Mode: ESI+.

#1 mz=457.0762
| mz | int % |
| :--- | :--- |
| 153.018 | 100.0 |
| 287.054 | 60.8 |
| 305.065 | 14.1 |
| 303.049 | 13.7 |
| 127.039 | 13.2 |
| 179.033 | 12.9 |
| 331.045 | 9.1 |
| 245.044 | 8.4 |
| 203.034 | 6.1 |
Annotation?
Ion C22H17O11+, likely [M+H]+ of C22H16O11; structure open. Retention time: 330 s.
Assigned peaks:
  m/z 127.039 C6H7O3+
  m/z 153.018 C7H5O4+
  m/z 179.033 C9H7O4+
  m/z 203.034 C11H7O4+
  m/z 245.044 C13H9O5+
  m/z 287.054 C15H11O6+
  m/z 303.049 C15H11O7+
  m/z 305.065 C15H13O7+
  m/z 331.045 C16H11O8+

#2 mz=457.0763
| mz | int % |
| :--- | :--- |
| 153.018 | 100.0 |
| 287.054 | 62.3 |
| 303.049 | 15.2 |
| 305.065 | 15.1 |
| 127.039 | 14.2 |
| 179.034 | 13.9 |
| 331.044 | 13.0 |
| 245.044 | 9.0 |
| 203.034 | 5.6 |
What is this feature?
Composition C22H17O11+; not identified further. Retention time: 331 s.
Assigned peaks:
  m/z 127.039 C6H7O3+
  m/z 153.018 C7H5O4+
  m/z 179.034 C9H7O4+
  m/z 203.034 C11H7O4+
  m/z 245.044 C13H9O5+
  m/z 287.054 C15H11O6+
  m/z 303.049 C15H11O7+
  m/z 305.065 C15H13O7+
  m/z 331.044 C16H11O8+

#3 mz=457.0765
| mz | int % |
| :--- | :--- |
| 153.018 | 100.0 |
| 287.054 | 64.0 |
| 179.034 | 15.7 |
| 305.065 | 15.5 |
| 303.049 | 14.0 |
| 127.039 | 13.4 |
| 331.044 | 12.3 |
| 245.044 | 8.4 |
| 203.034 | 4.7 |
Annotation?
Composition C22H17O11+; not identified further. Retention time: 332 s.
Assigned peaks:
  m/z 127.039 C6H7O3+
  m/z 153.018 C7H5O4+
  m/z 179.034 C9H7O4+
  m/z 203.034 C11H7O4+
  m/z 245.044 C13H9O5+
  m/z 287.054 C15H11O6+
  m/z 303.049 C15H11O7+
  m/z 305.065 C15H13O7+
  m/z 331.044 C16H11O8+

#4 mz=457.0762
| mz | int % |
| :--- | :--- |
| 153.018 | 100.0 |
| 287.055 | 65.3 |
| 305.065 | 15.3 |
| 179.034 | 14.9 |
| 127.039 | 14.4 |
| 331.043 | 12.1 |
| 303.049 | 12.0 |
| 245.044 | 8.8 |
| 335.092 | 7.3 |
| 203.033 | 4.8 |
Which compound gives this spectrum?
Ion C22H17O11+, likely [M+H]+ of C22H16O11; structure open. Retention time: 333 s.
Assigned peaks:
  m/z 127.039 C6H7O3+
  m/z 153.018 C7H5O4+
  m/z 179.034 C9H7O4+
  m/z 203.033 C11H7O4+
  m/z 245.044 C13H9O5+
  m/z 287.055 C15H11O6+
  m/z 303.049 C15H11O7+
  m/z 305.065 C15H13O7+
  m/z 335.092 C20H15O5+

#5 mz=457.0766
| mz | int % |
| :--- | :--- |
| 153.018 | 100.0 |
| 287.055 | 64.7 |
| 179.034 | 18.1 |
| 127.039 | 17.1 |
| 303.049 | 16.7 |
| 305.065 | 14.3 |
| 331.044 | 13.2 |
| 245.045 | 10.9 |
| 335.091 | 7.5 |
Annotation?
Ion C22H17O11+, likely [M+H]+ of C22H16O11; structure open. Retention time: 334 s.
Assigned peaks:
  m/z 127.039 C6H7O3+
  m/z 153.018 C7H5O4+
  m/z 179.034 C9H7O4+
  m/z 245.045 C13H9O5+
  m/z 287.055 C15H11O6+
  m/z 303.049 C15H11O7+
  m/z 305.065 C15H13O7+
  m/z 331.044 C16H11O8+
  m/z 335.091 C20H15O5+

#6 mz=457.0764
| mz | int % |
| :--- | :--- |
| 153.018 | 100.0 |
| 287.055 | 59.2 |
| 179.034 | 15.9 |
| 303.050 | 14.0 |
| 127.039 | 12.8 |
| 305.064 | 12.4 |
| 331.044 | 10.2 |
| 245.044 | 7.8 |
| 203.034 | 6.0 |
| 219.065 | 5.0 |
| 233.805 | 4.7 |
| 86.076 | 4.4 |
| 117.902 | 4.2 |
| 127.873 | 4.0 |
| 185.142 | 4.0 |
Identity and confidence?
Ion C22H17O11+, likely [M+H]+ of C22H16O11; structure open. Retention time: 335 s.
Assigned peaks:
  m/z 127.039 C6H7O3+
  m/z 153.018 C7H5O4+
  m/z 179.034 C9H7O4+
  m/z 203.034 C11H7O4+
  m/z 219.065 C12H11O4+
  m/z 245.044 C13H9O5+
  m/z 287.055 C15H11O6+
  m/z 303.050 C15H11O7+
  m/z 331.044 C16H11O8+

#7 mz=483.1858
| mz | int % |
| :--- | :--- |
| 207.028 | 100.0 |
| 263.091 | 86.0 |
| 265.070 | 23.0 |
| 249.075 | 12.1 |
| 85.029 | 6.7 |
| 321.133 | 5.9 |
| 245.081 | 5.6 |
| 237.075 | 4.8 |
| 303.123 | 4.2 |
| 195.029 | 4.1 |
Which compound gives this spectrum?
Ion formula probably C23H31O11+. Retention time: 341 s.
Assigned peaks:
  m/z 85.029 C4H5O2+
  m/z 195.029 C9H7O5+
  m/z 207.028 C10H7O5+
  m/z 237.075 C12H13O5+
  m/z 245.081 C14H13O4+
  m/z 249.075 C13H13O5+
  m/z 263.091 C14H15O5+
  m/z 265.070 C13H13O6+
  m/z 303.123 C17H19O5+
  m/z 321.133 C17H21O6+

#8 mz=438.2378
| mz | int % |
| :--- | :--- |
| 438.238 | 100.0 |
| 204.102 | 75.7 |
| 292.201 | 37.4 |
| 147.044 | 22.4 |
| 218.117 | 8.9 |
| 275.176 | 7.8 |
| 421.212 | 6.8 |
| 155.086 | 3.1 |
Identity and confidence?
Composition C25H32N3O4+; not identified further. Retention time: 350 s.
Assigned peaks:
  m/z 147.044 C9H7O2+
  m/z 155.086 C12H11+
  m/z 204.102 C12H14NO2+
  m/z 218.117 C13H16NO2+
  m/z 275.176 C16H23N2O2+
  m/z 292.201 C16H26N3O2+
  m/z 421.212 C25H29N2O4+ loss of NH3
  m/z 438.238 precursor

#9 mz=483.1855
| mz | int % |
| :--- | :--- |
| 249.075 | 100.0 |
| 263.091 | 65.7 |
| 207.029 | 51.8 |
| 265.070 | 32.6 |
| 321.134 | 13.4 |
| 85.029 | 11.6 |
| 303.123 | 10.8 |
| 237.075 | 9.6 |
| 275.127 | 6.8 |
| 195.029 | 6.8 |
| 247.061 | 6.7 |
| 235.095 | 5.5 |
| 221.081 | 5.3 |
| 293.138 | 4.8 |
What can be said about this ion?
Ion formula probably C23H31O11+. Retention time: 351 s.
Assigned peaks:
  m/z 85.029 C4H5O2+
  m/z 195.029 C9H7O5+
  m/z 207.029 C10H7O5+
  m/z 221.081 C12H13O4+
  m/z 237.075 C12H13O5+
  m/z 247.061 C13H11O5+
  m/z 249.075 C13H13O5+
  m/z 263.091 C14H15O5+
  m/z 265.070 C13H13O6+
  m/z 275.127 C16H19O4+
  m/z 293.138 C16H21O5+
  m/z 303.123 C17H19O5+
  m/z 321.134 C17H21O6+

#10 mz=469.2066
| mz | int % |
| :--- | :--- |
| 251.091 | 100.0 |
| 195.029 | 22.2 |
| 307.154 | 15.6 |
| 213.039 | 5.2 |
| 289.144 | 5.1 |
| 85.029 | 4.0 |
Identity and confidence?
Ion formula probably C23H33O10+. Retention time: 357 s.
Assigned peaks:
  m/z 85.029 C4H5O2+
  m/z 195.029 C9H7O5+
  m/z 213.039 C9H9O6+
  m/z 251.091 C13H15O5+
  m/z 289.144 C17H21O4+
  m/z 307.154 C17H23O5+

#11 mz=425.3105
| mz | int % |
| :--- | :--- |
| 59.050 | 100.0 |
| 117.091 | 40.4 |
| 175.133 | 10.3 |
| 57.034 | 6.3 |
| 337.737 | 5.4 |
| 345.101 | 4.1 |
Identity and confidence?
[M+H]+, C21H44O8, CC(O)COC(C)COC(C)COC(C)COC(C)COC(C)COC(C)CO, PPG (7) [level 2]. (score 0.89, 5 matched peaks). Retention time: 370 s.
Assigned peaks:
  m/z 57.034 C3H5O+
  m/z 59.050 C3H7O+
  m/z 117.091 C6H13O2+
  m/z 175.133 C9H19O3+

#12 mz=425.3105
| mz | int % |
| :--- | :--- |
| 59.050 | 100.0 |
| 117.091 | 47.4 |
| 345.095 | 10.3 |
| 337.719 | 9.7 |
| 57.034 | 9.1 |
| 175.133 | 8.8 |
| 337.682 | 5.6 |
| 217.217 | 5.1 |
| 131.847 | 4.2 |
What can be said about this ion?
C21H44O8, seen as [M+H]+; assigned to PPG (7), CC(O)COC(C)COC(C)COC(C)COC(C)COC(C)COC(C)CO. Likely class: Organooxygen compounds. Retention time: 372 s.
Ranked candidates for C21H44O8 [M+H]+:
  0.95 PPG (7), CC(O)COC(C)COC(C)COC(C)COC(C)COC(C)COC(C)CO
  0.05 something else
Assigned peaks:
  m/z 57.034 C3H5O+
  m/z 59.050 C3H7O+
  m/z 117.091 C6H13O2+
  m/z 175.133 C9H19O3+
  m/z 217.217 C13H29O2+

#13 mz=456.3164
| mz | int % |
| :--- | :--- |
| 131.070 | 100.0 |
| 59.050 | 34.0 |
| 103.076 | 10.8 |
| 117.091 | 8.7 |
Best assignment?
Ion C21H46NO9+, likely [M+NH4]+ of C21H42O9; structure open. Retention time: 375 s.
Ranked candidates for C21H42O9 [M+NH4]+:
  0.15 CC(O)COC(C)COC(C)COC(C)COC(C)COC(C)COC(C)C(=O)O (in silico)
  0.05 CC(O)COC(C)COC(C)COC(C)COC(C)COC(C)COCCC(=O)O
  0.80 something else
Assigned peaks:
  m/z 59.050 C3H7O+
  m/z 103.076 C5H11O2+
  m/z 117.091 C6H13O2+
  m/z 131.070 C6H11O3+

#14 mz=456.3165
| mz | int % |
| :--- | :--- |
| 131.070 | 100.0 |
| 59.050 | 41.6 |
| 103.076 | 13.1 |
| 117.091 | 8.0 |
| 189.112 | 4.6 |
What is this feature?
Ion C21H46NO9+, likely [M+NH4]+ of C21H42O9; structure open. Retention time: 376 s.
Ranked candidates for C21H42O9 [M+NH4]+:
  0.15 CC(O)COC(C)COC(C)COC(C)COC(C)COC(C)COC(C)C(=O)O (in silico)
  0.05 CC(O)COC(C)COC(C)COC(C)COC(C)COC(C)COCCC(=O)O
  0.80 something else
Assigned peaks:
  m/z 59.050 C3H7O+
  m/z 103.076 C5H11O2+
  m/z 117.091 C6H13O2+
  m/z 131.070 C6H11O3+
  m/z 189.112 C9H17O4+

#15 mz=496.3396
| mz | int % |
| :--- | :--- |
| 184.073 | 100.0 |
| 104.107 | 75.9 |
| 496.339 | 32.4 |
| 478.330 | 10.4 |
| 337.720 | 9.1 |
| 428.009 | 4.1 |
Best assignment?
lysophosphatidylcholine; LPC 16:0; C24H50NO7P; [M+H]+. Retention time: 403 s.
Assigned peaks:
  m/z 104.107 C5H14NO+
  m/z 184.073 C5H15NO4P+
  m/z 478.330 C24H49NO6P+ loss of H2O
  m/z 496.339 precursor

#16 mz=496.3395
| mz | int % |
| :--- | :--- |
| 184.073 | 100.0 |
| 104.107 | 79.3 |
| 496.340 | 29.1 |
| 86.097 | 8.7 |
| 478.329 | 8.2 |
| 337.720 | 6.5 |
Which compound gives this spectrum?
lysophosphatidylcholine; LPC 16:0; C24H50NO7P; [M+H]+. Retention time: 404 s.
Assigned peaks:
  m/z 86.097 C5H12N+
  m/z 104.107 C5H14NO+
  m/z 184.073 C5H15NO4P+
  m/z 478.329 C24H49NO6P+ loss of H2O
  m/z 496.340 precursor

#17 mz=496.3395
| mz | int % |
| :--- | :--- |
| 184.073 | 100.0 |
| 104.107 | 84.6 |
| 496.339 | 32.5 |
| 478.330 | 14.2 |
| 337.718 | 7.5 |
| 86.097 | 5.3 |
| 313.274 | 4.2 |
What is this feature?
[M+H]+ of LPC 16:0, C24H50NO7P (rule-based lipid annotation). Retention time: 405 s.
Assigned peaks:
  m/z 86.097 C5H12N+
  m/z 104.107 C5H14NO+
  m/z 184.073 C5H15NO4P+
  m/z 313.274 C19H37O3+
  m/z 478.330 C24H49NO6P+ loss of H2O
  m/z 496.339 precursor

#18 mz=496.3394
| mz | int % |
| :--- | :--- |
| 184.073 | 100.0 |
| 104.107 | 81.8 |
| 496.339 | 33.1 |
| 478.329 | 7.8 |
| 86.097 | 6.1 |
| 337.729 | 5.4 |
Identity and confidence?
Lipid: LPC 16:0 (C24H50NO7P, [M+H]+). Retention time: 405 s.
Assigned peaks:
  m/z 86.097 C5H12N+
  m/z 104.107 C5H14NO+
  m/z 184.073 C5H15NO4P+
  m/z 478.329 C24H49NO6P+ loss of H2O
  m/z 496.339 precursor

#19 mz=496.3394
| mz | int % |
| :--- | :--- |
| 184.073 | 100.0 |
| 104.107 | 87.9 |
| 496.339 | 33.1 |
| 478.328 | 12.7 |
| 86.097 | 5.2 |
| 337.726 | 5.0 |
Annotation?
Fragments are those of a lysophosphatidylcholine. Mass fits LPC 16:0, C24H50NO7P, as [M+H]+. Retention time: 406 s.
Assigned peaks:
  m/z 86.097 C5H12N+
  m/z 104.107 C5H14NO+
  m/z 184.073 C5H15NO4P+
  m/z 496.339 precursor

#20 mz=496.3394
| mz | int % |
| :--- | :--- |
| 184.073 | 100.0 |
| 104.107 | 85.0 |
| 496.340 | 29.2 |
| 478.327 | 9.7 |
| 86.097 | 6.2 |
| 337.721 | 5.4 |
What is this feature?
LPC 16:0, C24H50NO7P, [M+H]+; lysophosphatidylcholine by its class-specific fragments. Branching and the place of the chain on the backbone are not determined. Retention time: 407 s.
Assigned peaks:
  m/z 86.097 C5H12N+
  m/z 104.107 C5H14NO+
  m/z 184.073 C5H15NO4P+
  m/z 496.340 precursor

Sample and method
Organism: Adromischus cristatus
Mass spectrometer: Orbitrap Fusion
Material: flower
Setting: botanical garden, adult live plants
Study: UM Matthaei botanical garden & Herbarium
